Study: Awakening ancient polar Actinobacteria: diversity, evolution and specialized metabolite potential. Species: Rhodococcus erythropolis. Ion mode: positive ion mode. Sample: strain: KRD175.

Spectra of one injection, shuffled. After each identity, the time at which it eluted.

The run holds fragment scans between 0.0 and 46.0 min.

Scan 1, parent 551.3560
199.094:15[C8H16NaO4+] 215.090:7[C8H16NaO5+] 257.321:9 271.152:10[C12H24NaO5+] 284.066:17 287.146:28 303.142:13[C12H24NaO7+] 329.690:7 389.778:14 418.685:8 425.214:63[C20H34NaO8+] 465.245:100[C23H38NaO8+] 466.247:23 479.266:7
Call: Ion C29H52NaO8+, likely [M+Na]+ of C29H52O8; structure open. Class: Benzene and substituted derivatives. (p = 0.93). Elutes at 25.45 min.
Chance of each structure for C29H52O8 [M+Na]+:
  30% CCCCCCC(C)(C)c1ccc(OCCOCCOCCOCCOCCOCCOCCO)cc1
  6% CCC(C)(C)CC(C)(C)c1ccc(OCCOCCOCCOCCOCCOCCOCCO)cc1 (in silico)
  64% other

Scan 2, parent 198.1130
89.947:4 120.081:4 122.060:4[C7H8NO+] 122.096:5[C8H12N+] 123.080:4[C8H11O+] 125.071:7 127.087:7 136.076:100[C8H10NO+] 141.091:11[C8H13O2+] 150.091:37[C9H12NO+] 152.107:8[C9H14NO+] 153.102:16 162.091:43[C10H12NO+]
Call: Ion C10H16NO3+, likely [M+H]+ of C10H15NO3; structure open. (p = 0.87). Elutes at 1.68 min.

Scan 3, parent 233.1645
86.097:6[C5H12N+] 113.882:3 120.081:40[C8H10N+] 143.868:3 167.108:3 188.143:100[C13H18N+] 189.147:4
Call: Composition C14H21N2O+; not identified further. Class: Carboxylic acids and derivatives. (p = 0.99). Elutes at 10.69 min.

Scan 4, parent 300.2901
95.086:9[C7H11+] 109.101:5[C8H13+] 121.101:6[C9H13+] 123.117:4 135.117:7[C10H15+] 211.206:13[C14H27O+] 247.242:8[C18H31+] 252.268:93 253.271:16 264.268:100[C18H34N+] 265.252:23[C18H33O+] 265.272:17 266.255:4 284.065:7
Call: Ion C18H38NO2+, likely [M+H]+ of C18H37NO2; structure open. (p = 0.97). Elutes at 20.51 min.

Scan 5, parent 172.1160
57.070:62[C4H9+] 59.991:36[CH2NS+] 89.979:4 116.053:100[C5H10NS+]
Call: Composition C9H18NS+; not identified further. (p = 0.91). Elutes at 36.04 min.

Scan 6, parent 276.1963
161.096:37[C11H13O+] 163.112:6[C11H15O+] 177.127:10[C12H17O+] 203.106:45[C13H15O2+] 217.159:12[C15H21O+] 220.133:36[C13H18NO2+] 231.174:11 233.189:4 234.185:100[C15H24NO+]
Call: Composition C17H26NO2+; not identified further. (p = 0.99). Elutes at 19.96 min.

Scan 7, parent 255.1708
70.065:5[C4H8N+] 97.065:4 115.148:4 130.123:100[C7H16NO+] 140.107:10[C8H14NO+] 166.110:8 166.123:30[C10H16NO+] 194.117:6[C11H16NO2+] 195.065:7 209.165:79[C12H21N2O+] 210.169:7 227.175:37[C12H23N2O2+]
Call: Formula only (level 4): C13H22N2O3, [M+H]+. Elutes at 6.79 min.

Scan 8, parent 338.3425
135.117:6[C10H15+] 149.133:9[C11H17+] 163.149:4[C12H19+] 177.164:6[C13H21+] 191.181:5 205.197:4 219.212:6 226.218:4[C14H28NO+] 254.249:6[C16H32NO+] 268.266:6 282.279:5[C18H36NO+] 284.067:10 303.306:100[C22H39+] 304.309:11
Call: Composition C22H44NO+; not identified further. (p = 0.93). Elutes at 36.63 min.
